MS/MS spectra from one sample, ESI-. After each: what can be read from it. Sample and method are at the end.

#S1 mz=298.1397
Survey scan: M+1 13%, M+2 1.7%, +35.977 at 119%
mz 74.023 intensity 1000 [C2H4NO2-] / mz 82.028 intensity 135 [C4H4NO-] / mz 141.065 intensity 331 [C6H9N2O2-] / mz 141.867 intensity 34 / mz 143.117 intensity 34 / mz 153.102 intensity 178 [C8H13N2O-] / mz 179.117 intensity 228 [C10H15N2O-] / mz 180.102 intensity 179 [C10H14NO2-] / mz 197.080 intensity 86 [C10H13O4-] / mz 223.108 intensity 871 [C11H15N2O3- (C2H5NO2 lost)] / mz 236.140 intensity 193 / mz 243.881 intensity 359 / mz 254.150 intensity 531 [C12H20N3O3- (CO2 lost)] / mz 261.892 intensity 114 / mz 298.139 intensity 991 [C13H20N3O5- (precursor)]
Result: Ion C13H20N3O5-, likely [M-H]- of C13H21N3O5; structure open. RT = 7.0 min Energy setting: 30.
Possible structures for C13H21N3O5 [M-H]- (probability): CCC(C)C(NC(=O)C1CCC(=O)N1)C(=O)NCC(=O)O (in silico) 0.13; not listed 0.87

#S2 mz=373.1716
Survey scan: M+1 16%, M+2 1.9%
mz 88.039 intensity 233 [C3H6NO2-] / mz 102.054 intensity 53 [C4H8NO2-] / mz 115.086 intensity 96 [C5H11N2O-] / mz 128.034 intensity 1000 [C5H6NO3-] / mz 146.044 intensity 291 [C5H8NO4-] / mz 155.081 intensity 67 [C7H11N2O2-] / mz 173.092 intensity 427 [C7H13N2O3-] / mz 182.128 intensity 172 [C9H16N3O-] / mz 225.134 intensity 70 [C10H17N4O2-] / mz 241.117 intensity 57 [C11H17N2O4-] / mz 244.129 intensity 946 / mz 276.754 intensity 40 / mz 329.183 intensity 164 / mz 373.171 intensity 952 [C15H25N4O7- (precursor)]
Result: The ion is C15H25N4O7-. Class: Polypeptides. RT = 8.4 min Energy setting: 30.

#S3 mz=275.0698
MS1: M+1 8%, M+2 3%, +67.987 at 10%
mz 101.023 intensity 39 / mz 128.033 intensity 33 / mz 139.050 intensity 83 [C6H7N2O2-] / mz 155.045 intensity 178 [C6H7N2O3-] / mz 167.081 intensity 1000 [C8H11N2O2-] / mz 183.040 intensity 207 [C7H7N2O4- (C3H8OS lost)] / mz 199.898 intensity 33 / mz 211.071 intensity 113 [C9H11N2O4- (CH4OS lost)] / mz 216.056 intensity 74 / mz 231.080 intensity 107 [C9H15N2O3S- (CO2 lost)] / mz 260.045 intensity 140 [C9H12N2O5S-•] / mz 275.070 intensity 735 [C10H15N2O5S- (precursor)]
Result: Ion C10H15N2O5S-, likely [M-H]- of C10H16N2O5S; structure open. Class: Carboxylic acids and derivatives. RT = 8.1 min Energy setting: 30.
Possible structures for C10H16N2O5S [M-H]- (probability): CS(=O)CCC(NC(=O)C1CCC(=O)N1)C(=O)O (in silico) 0.13; not listed 0.87

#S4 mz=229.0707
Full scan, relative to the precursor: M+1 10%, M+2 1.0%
mz 55.017 intensity 76 / mz 59.012 intensity 226 / mz 61.085 intensity 50 / mz 70.036 intensity 48 / mz 73.028 intensity 77 [C3H5O2-] / mz 85.028 intensity 221 [C4H5O2-] / mz 87.007 intensity 49 [C3H3O3-] / mz 99.044 intensity 58 [C5H7O2-] / mz 111.007 intensity 74 [C5H3O3-] / mz 113.023 intensity 102 [C5H5O3-] / mz 125.023 intensity 118 [C6H5O3-] / mz 129.054 intensity 126 [C6H9O3-] / mz 137.023 intensity 50 [C7H5O3- (C3H8O3 lost)] / mz 152.133 intensity 49 / mz 155.033 intensity 248 [C7H7O4- (C3H6O2 lost)] / mz 169.049 intensity 318 [C8H9O4- (C2H4O2 lost)] / mz 185.081 intensity 59 [C9H13O4- (CO2 lost)] / mz 187.061 intensity 78 / mz 211.060 intensity 103 [C10H11O5- (H2O lost)] / mz 229.071 intensity 1000 [C10H13O6- (precursor)]
Result: The ion is C10H13O6-. RT = 7.4 min Energy setting: 30.

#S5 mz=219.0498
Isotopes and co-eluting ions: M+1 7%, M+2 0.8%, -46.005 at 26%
mz 87.007 intensity 110 [C3H3O3-] / mz 93.033 intensity 362 [C6H5O-] / mz 111.044 intensity 107 [C6H7O2-] / mz 155.033 intensity 62 [C7H7O4- (CH2O2 + H2O lost)] / mz 173.044 intensity 1000 [C7H9O5- (CH2O2 lost)] / mz 191.055 intensity 617 [C7H11O6- (CO lost)] / mz 219.050 intensity 582 [C8H11O7- (precursor)]
Result: The ion is C8H11O7-. Class: Organooxygen compounds. RT = 8.2 min Energy setting: 30.

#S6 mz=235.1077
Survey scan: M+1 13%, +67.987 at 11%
mz 53.039 intensity 31 / mz 87.055 intensity 800 [C3H7N2O-] / mz 91.054 intensity 40 [C7H7-] / mz 130.083 intensity 34 / mz 147.043 intensity 225 [C9H7O2- (C3H8N2O lost)] / mz 164.070 intensity 43 [C9H10NO2- (C3H5NO lost)] / mz 216.910 intensity 62 / mz 235.108 intensity 1000 [C12H15N2O3- (precursor)]
Result: The ion is C12H15N2O3-. Class: Carboxylic acids and derivatives. RT = 7.6 min Energy setting: 30.

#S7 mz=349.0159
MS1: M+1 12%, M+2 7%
mz 121.990 intensity 42 [C2H4NO3S-] / mz 182.027 intensity 1000 [C8H8NO2S-] / mz 261.985 intensity 41 / mz 269.059 intensity 100 [C11H13N2O4S- (SO3 lost)] / mz 349.017 intensity 97 [C11H13N2O7S2- (precursor)]
Result: Ion C11H13N2O7S2-, likely [M-H]- of C11H14N2O7S2; structure open. Class: Carboxylic acids and derivatives. RT = 7.6 min Energy setting: 30.
Possible structures for C11H14N2O7S2 [M-H]- (probability): CC(=O)Nc1ccc(OS(=O)(=O)O)c(SCC(N)C(=O)O)c1 (in silico) 0.16; NC(CSC(Cc1ccc(OS(=O)(=O)O)cc1)=NO)C(=O)O (in silico) 0.03; not listed 0.81

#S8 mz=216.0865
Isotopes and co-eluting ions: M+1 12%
mz 71.012 intensity 86 [C3H3O2-] / mz 88.039 intensity 1000 [C3H6NO2-] / mz 100.075 intensity 616 [C5H10NO-] / mz 101.059 intensity 345 [C5H9O2-] / mz 114.018 intensity 70 [C4H4NO3-] / mz 115.002 intensity 279 [C4H3O4-] / mz 132.029 intensity 48 [C4H6NO4- (C5H8O lost)] / mz 154.086 intensity 57 [C8H12NO2- (CH2O3 lost)] / mz 172.096 intensity 524 [C8H14NO3- (CO2 lost)] / mz 177.902 intensity 48 / mz 189.858 intensity 43 / mz 198.076 intensity 138 [C9H12NO4- (H2O lost)] / mz 216.086 intensity 669 [C9H14NO5- (precursor)]
Result: The ion is C9H14NO5-. Class: Carboxylic acids and derivatives. RT = 6.4 min Energy setting: 30.

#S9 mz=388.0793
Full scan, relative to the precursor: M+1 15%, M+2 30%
mz 71.040 intensity 52 / mz 93.033 intensity 80 / mz 126.954 intensity 53 / mz 173.044 intensity 302 [C7H9O5-] / mz 191.055 intensity 1000 [C7H11O6-] / mz 309.145 intensity 62 / mz 352.102 intensity 735 [C16H18NO8- (HCl lost)]
Result: Ion C16H19ClNO8-, likely [M+Cl]- of C16H19NO8; structure open. Class: Organooxygen compounds. This ion alone may not settle the call. RT = 6.9 min Energy setting: 30.

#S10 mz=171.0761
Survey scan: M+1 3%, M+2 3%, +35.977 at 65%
mz 58.029 intensity 46 [C2H4NO-] / mz 74.023 intensity 47 [C2H4NO2- (C5H7NO lost)] / mz 99.055 intensity 41 [C4H7N2O- (C3H4O2 lost)] / mz 110.984 intensity 31 / mz 119.147 intensity 31 / mz 125.070 intensity 44 [C6H9N2O- (CH2O2 lost)] / mz 127.075 intensity 59 / mz 127.086 intensity 365 [C6H11N2O- (CO2 lost)] / mz 171.076 intensity 1000 [C7H11N2O3- (precursor)]
Result: The ion is C7H11N2O3-. Class: Carboxylic acids and derivatives. May be an in-source fragment. RT = 8.4 min Energy setting: 30.

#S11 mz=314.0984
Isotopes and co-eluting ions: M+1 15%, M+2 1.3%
mz 84.008 intensity 50 [C3H2NO2-] / mz 124.039 intensity 42 [C6H6NO2-] / mz 128.034 intensity 1000 [C5H6NO3-] / mz 141.066 intensity 84 [C6H9N2O2-] / mz 146.044 intensity 121 [C5H8NO4-] / mz 167.045 intensity 159 [C7H7N2O3-] / mz 185.055 intensity 452 [C7H9N2O4-] / mz 314.097 intensity 226 [C12H16N3O7- (precursor)]
Result: The ion is C12H16N3O7-. RT = 8.2 min Energy setting: 30.

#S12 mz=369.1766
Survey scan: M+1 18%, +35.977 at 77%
mz 51.047 intensity 18 / mz 88.039 intensity 130 [C3H6NO2-] / mz 127.050 intensity 525 [C5H7N2O2-] / mz 130.086 intensity 40 [C6H12NO2-] / mz 145.060 intensity 121 [C5H9N2O3-] / mz 173.044 intensity 88 [C7H9O5-] / mz 187.107 intensity 25 [C8H15N2O3-] / mz 191.054 intensity 27 / mz 192.059 intensity 35 / mz 202.974 intensity 20 / mz 214.155 intensity 22 [C10H20N3O2-] / mz 224.139 intensity 36 / mz 236.138 intensity 29 [C12H18N3O2-] / mz 280.129 intensity 22 / mz 325.187 intensity 40 [C15H25N4O4- (CO2 lost)] / mz 369.177 intensity 1000 [C16H25N4O6- (precursor)]
Result: Ion C16H25N4O6-, likely [M-H]- of C16H26N4O6; structure open. RT = 7.0 min Energy setting: 30.
Possible structures for C16H26N4O6 [M-H]- (probability): CCC(C)C(NC(=O)C1CCC(=O)N1)C(=O)NCC(=O)NC(C)C(=O)O (in silico) 0.07; CC(C)CC(NC(=O)C1CCC(=O)N1)C(=O)NCC(=O)NC(C)C(=O)O (in silico) 0.06; not listed 0.87

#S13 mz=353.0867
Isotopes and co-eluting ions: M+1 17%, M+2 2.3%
mz 135.043 intensity 177 [C8H7O2-] / mz 173.044 intensity 267 [C7H9O5-] / mz 179.034 intensity 398 [C9H7O4-] / mz 191.055 intensity 1000 [C7H11O6-] / mz 353.085 intensity 67 [C16H17O9- (precursor)]
Result: The ion is C16H17O9-. Class: Organooxygen compounds. RT = 7.3 min Energy setting: 30.

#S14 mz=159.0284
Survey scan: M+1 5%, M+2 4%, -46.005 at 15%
mz 57.033 intensity 76 [C3H5O-] / mz 59.012 intensity 62 [C2H3O2-] / mz 69.033 intensity 76 [C4H5O- (C2H2O4 lost)] / mz 71.049 intensity 120 [C4H7O- (C2O4 lost)] / mz 72.991 intensity 275 [C2HO3- (C4H6O2 lost)] / mz 85.028 intensity 84 [C4H5O2- (C2H2O3 lost)] / mz 97.028 intensity 522 [C5H5O2- (CH2O3 lost)] / mz 105.893 intensity 50 / mz 113.023 intensity 210 [C5H5O3- (CH2O2 lost)] / mz 115.039 intensity 729 [C5H7O3- (CO2 lost)] / mz 141.017 intensity 495 [C6H5O4- (H2O lost)] / mz 159.028 intensity 1000 [C6H7O5- (precursor)]
Result: The ion is C6H7O5-. RT = 6.7 min Energy setting: 30.

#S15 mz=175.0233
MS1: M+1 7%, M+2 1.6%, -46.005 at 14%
mz 85.028 intensity 424 [C4H5O2- (C2H2O4 lost)] / mz 131.033 intensity 1000 [C5H7O4- (CO2 lost)] / mz 146.959 intensity 214 / mz 154.946 intensity 247 / mz 156.942 intensity 221
Result: The ion is C6H7O6-. May be an in-source fragment. RT = 7.8 min Energy setting: 30.

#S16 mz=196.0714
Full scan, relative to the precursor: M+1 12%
mz 59.012 intensity 89 / mz 110.071 intensity 1000 [C5H8N3- (C3H2O3 lost)] / mz 140.032 intensity 67 / mz 142.047 intensity 128 / mz 154.060 intensity 627 [C6H8N3O2- (C2H2O lost)] / mz 196.072 intensity 403 [C8H10N3O3- (precursor)]
Result: N-Acetylhistidine, CC(=O)NC(Cc1cnc[nH]1)C(=O)O; C8H11N3O3, [M-H]-. No standard was run. Class: Carboxylic acids and derivatives. RT = 8.2 min Energy setting: 30.
Possible structures for C8H11N3O3 [M-H]- (probability): N-Acetylhistidine, CC(=O)NC(Cc1cnc[nH]1)C(=O)O 0.98; not listed 0.02

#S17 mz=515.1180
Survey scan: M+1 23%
mz 87.007 intensity 37 / mz 93.033 intensity 103 / mz 109.028 intensity 125 / mz 135.043 intensity 176 [C8H7O2-] / mz 145.028 intensity 94 / mz 155.034 intensity 93 [C7H7O4-] / mz 161.023 intensity 166 [C9H5O3-] / mz 162.837 intensity 42 / mz 173.044 intensity 1000 [C7H9O5-] / mz 179.033 intensity 798 [C9H7O4-] / mz 187.038 intensity 83 / mz 191.055 intensity 832 [C7H11O6-] / mz 255.064 intensity 48 [C15H11O4-] / mz 281.045 intensity 233 / mz 297.075 intensity 220 / mz 323.055 intensity 175 / mz 341.065 intensity 665 / mz 353.086 intensity 570 [C16H17O9-] / mz 515.118 intensity 454 [C25H23O12- (precursor)]
Result: Tentative: 3,4-di-O-caffeoylquinic acid (C25H24O12, [M-H]-), OC(=O)C1(O)CC(O)C(OC(=O)C=Cc2ccc(O)c(O)c2)C(OC(=O)C=Cc2ccc(O)c(O)c2)C1, or a close isomer. Could also be Isochlorogenic acid A (O=C(C=Cc1ccc(O)c(O)c1)OC1CC(O)(C(=O)O)CC(OC(=O)C=Cc2ccc(O)c(O)c2)C1O). (Organic oxygen compounds / Organooxygen compounds). RT = 6.8 min Energy setting: 30.

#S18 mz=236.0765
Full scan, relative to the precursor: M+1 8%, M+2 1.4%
mz 59.012 intensity 43 [C2H3O2-] / mz 74.023 intensity 458 [C2H4NO2-] / mz 98.023 intensity 70 [C4H4NO2-] / mz 116.034 intensity 1000 [C4H6NO3-] / mz 126.055 intensity 69 [C6H8NO2-] / mz 140.034 intensity 92 [C6H6NO3- (C2H8O4 lost)] / mz 236.077 intensity 153 [C8H14NO7- (precursor)]
Result: Ion C8H14NO7-, likely [M-H]- of C8H15NO7; structure open. Class: Carboxylic acids and derivatives. RT = 8.5 min Energy setting: 30.
Possible structures for C8H15NO7 [M-H]- (probability): N-acetyl-glucosaminic acid, CC(=O)NC(C(=O)O)C(O)C(O)C(O)CO 0.37; NC(C(=O)O)C1OC(CO)C(O)C(O)C1O 0.07; O=C(O)CNC1OC(CO)C(O)C(O)C1O 0.07; not listed 0.49

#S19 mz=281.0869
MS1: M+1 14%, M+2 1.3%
mz 59.012 intensity 112 [C2H3O2-] / mz 71.012 intensity 372 [C3H3O2-] / mz 85.028 intensity 386 [C4H5O2-] / mz 87.007 intensity 170 [C3H3O3-] / mz 95.012 intensity 43 [C5H3O2-] / mz 103.002 intensity 48 [C3H3O4-] / mz 111.007 intensity 40 [C5H3O3-] / mz 113.023 intensity 1000 [C5H5O3-] / mz 129.018 intensity 42 [C5H5O4-] / mz 205.070 intensity 122 [C8H13O6- (C2H4O3 lost)] / mz 281.087 intensity 727 [C10H17O9- (precursor)]
Result: Ion C10H17O9-, likely [M-H]- of C10H18O9; structure open. RT = 8.5 min Energy setting: 30.

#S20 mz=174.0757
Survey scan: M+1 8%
mz 130.086 intensity 867 [C6H12NO2- (CO2 lost)] / mz 155.945 intensity 61 / mz 156.065 intensity 1000 [C7H10NO3- (H2O lost)] / mz 174.076 intensity 444 [C7H12NO4- (precursor)]
Result: Ion C7H12NO4-, likely [M-H]- of C7H13NO4; structure open. Class: Carboxylic acids and derivatives. RT = 8.2 min Energy setting: 30.
Possible structures for C7H13NO4 [M-H]- (probability): 2-(dimethylamino)pentanedioic acid, CN(C)C(CCC(=O)O)C(=O)O 0.28; 2-(ethylamino)pentanedioic acid, CCNC(CCC(=O)O)C(=O)O 0.10; not listed 0.62

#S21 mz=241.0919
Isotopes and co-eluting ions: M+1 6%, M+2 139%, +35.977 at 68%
mz 59.012 intensity 249 [C2H3O2-] / mz 63.973 intensity 22 / mz 71.012 intensity 198 [C3H3O2-] / mz 73.028 intensity 104 [C3H5O2-] / mz 81.085 intensity 17 / mz 85.028 intensity 81 [C4H5O2-] / mz 89.023 intensity 131 [C3H5O3-] / mz 101.023 intensity 202 [C4H5O3-] / mz 113.022 intensity 26 [C5H5O3-] / mz 115.038 intensity 28 [C5H7O3-] / mz 129.856 intensity 19 / mz 150.914 intensity 35 / mz 207.874 intensity 20 / mz 223.081 intensity 120 [C8H15O7- (H2O lost)] / mz 241.092 intensity 1000 [C8H17O8- (precursor)]
Result: The ion is C8H17O8-. RT = 8.6 min Energy setting: 30.

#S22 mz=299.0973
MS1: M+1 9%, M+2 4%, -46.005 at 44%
mz 59.012 intensity 92 [C2H3O2-] / mz 71.012 intensity 96 [C3H3O2-] / mz 89.023 intensity 94 [C3H5O3-] / mz 101.023 intensity 192 [C4H5O3-] / mz 113.023 intensity 76 [C5H5O3-] / mz 253.092 intensity 1000 [C9H17O8- (CH2O2 lost)]
Result: The ion is C10H19O10-. Class: Glycerolipids. RT = 7.9 min Energy setting: 30.

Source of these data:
Organism or sample type: Homo sapiens
Mass spectrometer: Thermo Q Exactive Plus Orbitrap
Preparation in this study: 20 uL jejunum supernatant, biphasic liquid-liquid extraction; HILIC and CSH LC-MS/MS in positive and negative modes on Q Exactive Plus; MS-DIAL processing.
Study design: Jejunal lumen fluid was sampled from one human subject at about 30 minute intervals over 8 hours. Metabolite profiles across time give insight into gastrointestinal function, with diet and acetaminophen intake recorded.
Time: time point 14
Method: HILIC, negative mode
Material: jejunum lumen supernatant
Sample: factor: Time point 14
Project: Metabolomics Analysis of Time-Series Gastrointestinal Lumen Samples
